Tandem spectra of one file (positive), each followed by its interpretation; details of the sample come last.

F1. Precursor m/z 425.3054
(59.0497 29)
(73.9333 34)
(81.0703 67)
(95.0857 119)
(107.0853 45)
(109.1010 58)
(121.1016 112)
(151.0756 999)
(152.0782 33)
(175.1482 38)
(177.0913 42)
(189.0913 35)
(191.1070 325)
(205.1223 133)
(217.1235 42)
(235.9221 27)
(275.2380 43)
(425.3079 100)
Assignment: The ion is C28H41O3+. Retention time: 457 s.
Peak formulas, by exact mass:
- 425.3079 C28H41O3+ (precursor)
- 275.2380 C19H31O+
- 217.1235 C14H17O2+
- 205.1223 C13H17O2+
- 191.1070 C12H15O2+
- 177.0913 C11H13O2+
- 151.0756 C9H11O2+
- 121.1016 C9H13+
- 109.1010 C8H13+
- 107.0853 C8H11+
- 95.0857 C7H11+
- 81.0703 C6H9+

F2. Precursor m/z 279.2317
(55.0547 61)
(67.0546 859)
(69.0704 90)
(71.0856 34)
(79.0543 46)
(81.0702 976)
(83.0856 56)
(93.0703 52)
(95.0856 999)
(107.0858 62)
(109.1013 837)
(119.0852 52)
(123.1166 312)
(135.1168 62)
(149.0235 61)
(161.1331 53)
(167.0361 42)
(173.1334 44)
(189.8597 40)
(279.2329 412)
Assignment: The ion is C18H31O2+. Class: Fatty Acyls. Retention time: 458 s.
Peak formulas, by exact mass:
- 279.2329 C18H31O2+ (precursor)
- 161.1331 C12H17+
- 135.1168 C10H15+
- 123.1166 C9H15+
- 119.0852 C9H11+
- 109.1013 C8H13+
- 107.0858 C8H11+
- 95.0856 C7H11+
- 93.0703 C7H9+
- 83.0856 C6H11+
- 81.0702 C6H9+
- 79.0543 C6H7+
- 69.0704 C5H9+
- 67.0546 C5H7+
- 55.0547 C4H7+

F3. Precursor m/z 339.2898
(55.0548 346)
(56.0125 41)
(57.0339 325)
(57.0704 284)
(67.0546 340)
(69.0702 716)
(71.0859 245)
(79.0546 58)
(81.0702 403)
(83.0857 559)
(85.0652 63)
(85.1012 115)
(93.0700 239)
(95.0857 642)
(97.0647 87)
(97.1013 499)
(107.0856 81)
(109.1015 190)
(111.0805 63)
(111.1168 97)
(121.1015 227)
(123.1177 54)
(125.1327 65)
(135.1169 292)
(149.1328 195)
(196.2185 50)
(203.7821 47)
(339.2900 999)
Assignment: Ion C21H39O3+, likely [M+H-H2O]+ of C21H40O4; structure open. Class: Glycerolipids. Retention time: 459 s.
Peak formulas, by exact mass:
- 339.2900 C21H39O3+ (precursor)
- 149.1328 C11H17+
- 135.1169 C10H15+
- 125.1327 C9H17+
- 123.1177 C9H15+
- 121.1015 C9H13+
- 111.1168 C8H15+
- 111.0805 C7H11O+
- 109.1015 C8H13+
- 107.0856 C8H11+
- 97.1013 C7H13+
- 97.0647 C6H9O+
- 95.0857 C7H11+
- 93.0700 C7H9+
- 85.1012 C6H13+
- 85.0652 C5H9O+
- 83.0857 C6H11+
- 81.0702 C6H9+
- 79.0546 C6H7+
- 71.0859 C5H11+
- 69.0702 C5H9+
- 67.0546 C5H7+
- 57.0704 C4H9+
- 57.0339 C3H5O+
- 55.0548 C4H7+

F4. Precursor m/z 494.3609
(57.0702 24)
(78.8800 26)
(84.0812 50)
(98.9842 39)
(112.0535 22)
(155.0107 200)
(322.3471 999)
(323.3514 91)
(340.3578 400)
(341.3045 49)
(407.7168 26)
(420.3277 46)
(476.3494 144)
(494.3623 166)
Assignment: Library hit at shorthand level: LPE O-20:1 | C25H52NO6P | [M+H]+. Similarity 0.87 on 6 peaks. Retention time: 459 s.
Peak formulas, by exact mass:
- 494.3623 C25H53NO6P+ (precursor)
- 476.3494 C25H51NO5P+
- 340.3578 C22H46NO+
- 322.3471 C22H44N+
- 155.0107 C3H8O5P+

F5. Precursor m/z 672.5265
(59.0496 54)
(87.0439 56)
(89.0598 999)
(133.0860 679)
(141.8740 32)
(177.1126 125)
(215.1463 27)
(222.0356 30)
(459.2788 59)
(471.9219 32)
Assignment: Ion C34H74NO11+, likely [M+NH4]+ of C34H70O11; structure open. Retention time: 459 s.
Peak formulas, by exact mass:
- 459.2788 C20H43O11+
- 177.1126 C8H17O4+
- 133.0860 C6H13O3+
- 89.0598 C4H9O2+
- 87.0439 C4H7O2+
- 59.0496 C3H7O+
Possible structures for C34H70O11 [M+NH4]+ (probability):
- CCCCCCCCCCCCCCOCCOCCOCCOCCOCCOCCOCCOCCOCCOCCO (28%)
- CCCCCCCCCCCCC(C)OCCOCCOCCOCCOCCOCCOCCOCCOCCOCCO (in silico) (5%)
- not listed (67%)

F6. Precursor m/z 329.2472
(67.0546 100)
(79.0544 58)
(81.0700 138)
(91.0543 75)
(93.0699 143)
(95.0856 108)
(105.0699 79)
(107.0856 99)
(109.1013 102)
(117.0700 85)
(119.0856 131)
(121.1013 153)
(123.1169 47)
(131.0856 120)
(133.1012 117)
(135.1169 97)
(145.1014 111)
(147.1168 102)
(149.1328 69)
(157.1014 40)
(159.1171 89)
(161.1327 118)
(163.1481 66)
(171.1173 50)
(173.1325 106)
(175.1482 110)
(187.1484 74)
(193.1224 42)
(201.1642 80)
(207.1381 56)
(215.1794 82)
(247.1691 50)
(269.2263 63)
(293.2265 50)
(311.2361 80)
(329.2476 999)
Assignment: The ion is C22H33O2+. Class: Fatty Acyls. Retention time: 463 s.
Peak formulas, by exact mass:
- 329.2476 C22H33O2+ (precursor)
- 311.2361 C22H31O+
- 293.2265 C22H29+
- 269.2263 C20H29+
- 247.1691 C16H23O2+
- 215.1794 C16H23+
- 207.1381 C13H19O2+
- 201.1642 C15H21+
- 193.1224 C12H17O2+
- 187.1484 C14H19+
- 175.1482 C13H19+
- 173.1325 C13H17+
- 171.1173 C13H15+
- 163.1481 C12H19+
- 161.1327 C12H17+
- 159.1171 C12H15+
- 157.1014 C12H13+
- 149.1328 C11H17+
- 147.1168 C11H15+
- 145.1014 C11H13+
- 135.1169 C10H15+
- 133.1012 C10H13+
- 131.0856 C10H11+
- 123.1169 C9H15+
- 121.1013 C9H13+
- 119.0856 C9H11+
- 117.0700 C9H9+
- 109.1013 C8H13+
- 107.0856 C8H11+
- 105.0699 C8H9+
- 95.0856 C7H11+
- 93.0699 C7H9+
- 91.0543 C7H7+
- 81.0700 C6H9+
- 79.0544 C6H7+
- 67.0546 C5H7+

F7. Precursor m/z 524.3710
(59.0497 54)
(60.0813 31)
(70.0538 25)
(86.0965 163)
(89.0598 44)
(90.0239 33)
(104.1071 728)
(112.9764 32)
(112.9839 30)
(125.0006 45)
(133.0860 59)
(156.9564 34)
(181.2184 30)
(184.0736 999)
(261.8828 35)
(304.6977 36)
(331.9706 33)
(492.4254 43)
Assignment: Level 3: LPC 18:0 | C26H54NO7P | [M+H]+. The spectrum gives chain length, not branching or attachment site. Retention time: 463 s.
Peak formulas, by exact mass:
- 184.0736 C5H15NO4P+
- 125.0006 C2H6O4P+
- 104.1071 C5H14NO+
- 86.0965 C5H12N+
- 59.0497 C3H7O+

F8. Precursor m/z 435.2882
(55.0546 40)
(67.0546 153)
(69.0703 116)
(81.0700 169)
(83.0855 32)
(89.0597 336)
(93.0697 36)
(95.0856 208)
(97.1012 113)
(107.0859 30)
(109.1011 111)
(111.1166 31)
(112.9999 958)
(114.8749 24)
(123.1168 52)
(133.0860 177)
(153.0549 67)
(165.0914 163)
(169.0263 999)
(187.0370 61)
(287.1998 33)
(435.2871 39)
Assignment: Ion C22H44O6P+, likely [M+H]+ of C22H43O6P; structure open. Retention time: 468 s.
Peak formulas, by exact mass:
- 435.2871 C22H44O6P+ (precursor)
- 187.0370 C4H12O6P+
- 169.0263 C4H10O5P+
- 165.0914 C10H13O2+
- 153.0549 C8H9O3+
- 123.1168 C9H15+
- 112.9999 CH6O4P+
- 109.1011 C8H13+
- 97.1012 C7H13+
- 95.0856 C7H11+
- 81.0700 C6H9+
- 69.0703 C5H9+
- 67.0546 C5H7+
Possible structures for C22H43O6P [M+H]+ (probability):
- CCCCCCCCC=CCCCCCCC=COCC(O)COP(=O)(O)OC (in silico) (15%)
- not listed (85%)

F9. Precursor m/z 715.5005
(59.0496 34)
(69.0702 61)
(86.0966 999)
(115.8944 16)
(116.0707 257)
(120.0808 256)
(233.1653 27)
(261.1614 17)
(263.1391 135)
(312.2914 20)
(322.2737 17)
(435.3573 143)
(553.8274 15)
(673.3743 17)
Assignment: Ion C40H67N4O7+, likely [M+H]+ of C40H66N4O7; structure open. Class: Polypeptides. Retention time: 471 s.
Peak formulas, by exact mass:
- 435.3573 C26H47N2O3+
- 263.1391 C14H19N2O3+
- 120.0808 C8H10N+
- 116.0707 C5H10NO2+
- 86.0966 C5H12N+
- 69.0702 C5H9+

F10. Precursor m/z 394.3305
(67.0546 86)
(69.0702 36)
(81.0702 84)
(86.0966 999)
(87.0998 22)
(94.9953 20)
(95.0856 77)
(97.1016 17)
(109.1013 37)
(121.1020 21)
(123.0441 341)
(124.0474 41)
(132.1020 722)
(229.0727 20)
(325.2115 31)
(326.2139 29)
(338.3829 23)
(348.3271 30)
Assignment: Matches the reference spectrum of FA 18:2 amide of leucine: C24H43NO3, ion [M+H]+. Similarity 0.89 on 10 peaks. Retention time: 472 s.
Peak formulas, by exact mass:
- 132.1020 C6H14NO2+
- 123.0441 C7H7O2+
- 109.1013 C8H13+
- 95.0856 C7H11+
- 86.0966 C5H12N+
- 81.0702 C6H9+
- 69.0702 C5H9+
- 67.0546 C5H7+

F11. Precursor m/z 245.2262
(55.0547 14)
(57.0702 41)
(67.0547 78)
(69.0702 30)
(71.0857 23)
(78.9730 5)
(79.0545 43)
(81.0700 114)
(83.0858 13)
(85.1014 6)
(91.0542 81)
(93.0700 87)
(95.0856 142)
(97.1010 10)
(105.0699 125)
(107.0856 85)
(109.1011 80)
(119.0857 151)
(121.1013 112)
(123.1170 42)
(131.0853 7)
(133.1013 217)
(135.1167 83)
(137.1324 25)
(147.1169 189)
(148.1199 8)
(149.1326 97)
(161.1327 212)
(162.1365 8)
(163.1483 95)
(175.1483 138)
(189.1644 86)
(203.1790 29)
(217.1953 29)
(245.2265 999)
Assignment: The ion is C18H29+. Retention time: 473 s.
Peak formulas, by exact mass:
- 245.2265 C18H29+ (precursor)
- 217.1953 C16H25+
- 203.1790 C15H23+
- 189.1644 C14H21+
- 175.1483 C13H19+
- 163.1483 C12H19+
- 161.1327 C12H17+
- 149.1326 C11H17+
- 147.1169 C11H15+
- 137.1324 C10H17+
- 135.1167 C10H15+
- 133.1013 C10H13+
- 123.1170 C9H15+
- 121.1013 C9H13+
- 119.0857 C9H11+
- 109.1011 C8H13+
- 107.0856 C8H11+
- 105.0699 C8H9+
- 97.1010 C7H13+
- 95.0856 C7H11+
- 93.0700 C7H9+
- 91.0542 C7H7+
- 83.0858 C6H11+
- 81.0700 C6H9+
- 79.0545 C6H7+
- 71.0857 C5H11+
- 69.0702 C5H9+
- 67.0547 C5H7+
- 57.0702 C4H9+
- 55.0547 C4H7+

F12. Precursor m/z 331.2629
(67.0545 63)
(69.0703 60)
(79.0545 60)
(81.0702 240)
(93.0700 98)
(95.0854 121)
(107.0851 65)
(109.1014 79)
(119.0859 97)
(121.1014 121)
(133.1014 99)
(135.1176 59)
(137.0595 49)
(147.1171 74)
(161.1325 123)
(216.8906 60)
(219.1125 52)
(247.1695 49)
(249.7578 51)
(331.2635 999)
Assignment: The ion is C22H35O2+. Retention time: 479 s.
Peak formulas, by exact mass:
- 331.2635 C22H35O2+ (precursor)
- 247.1695 C16H23O2+
- 161.1325 C12H17+
- 147.1171 C11H15+
- 137.0595 C8H9O2+
- 135.1176 C10H15+
- 133.1014 C10H13+
- 121.1014 C9H13+
- 119.0859 C9H11+
- 109.1014 C8H13+
- 107.0851 C8H11+
- 95.0854 C7H11+
- 93.0700 C7H9+
- 81.0702 C6H9+
- 79.0545 C6H7+
- 69.0703 C5H9+
- 67.0545 C5H7+

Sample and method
Sample origin: Mus musculus
Mass spectrometer: Q Exactive
Preparation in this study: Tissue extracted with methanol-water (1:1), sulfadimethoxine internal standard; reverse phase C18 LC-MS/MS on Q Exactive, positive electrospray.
Extract: methanol-water (1:1)
Method: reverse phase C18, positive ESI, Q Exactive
Data set: ABX 3D Mouse Plates 1-16
Accession: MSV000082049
